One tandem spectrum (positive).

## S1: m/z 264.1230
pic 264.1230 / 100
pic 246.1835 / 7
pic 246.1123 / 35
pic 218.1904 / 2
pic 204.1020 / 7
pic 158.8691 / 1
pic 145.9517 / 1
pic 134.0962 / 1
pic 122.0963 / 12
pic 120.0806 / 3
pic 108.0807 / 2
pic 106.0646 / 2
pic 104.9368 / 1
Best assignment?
Ion formula C14H18NO4+; adduct and structure open. It comes off at 4.2 min.
Fragment ions: 106.0646 C7H8N+ (loss of C7H10O4); 108.0807 C7H10N+ (loss of C7H8O4); 120.0806 C8H10N+ (loss of C6H8O4); 122.0963 C8H12N+ (loss of C6H6O4); 204.1020 C12H14NO2+ (loss of C2H4O2); 246.1123 C14H16NO3+ (loss of H2O); 264.1230 C14H18NO4+ precursor

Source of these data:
Source given for the study: environmental samples
MS platform: Q Exactive
Method: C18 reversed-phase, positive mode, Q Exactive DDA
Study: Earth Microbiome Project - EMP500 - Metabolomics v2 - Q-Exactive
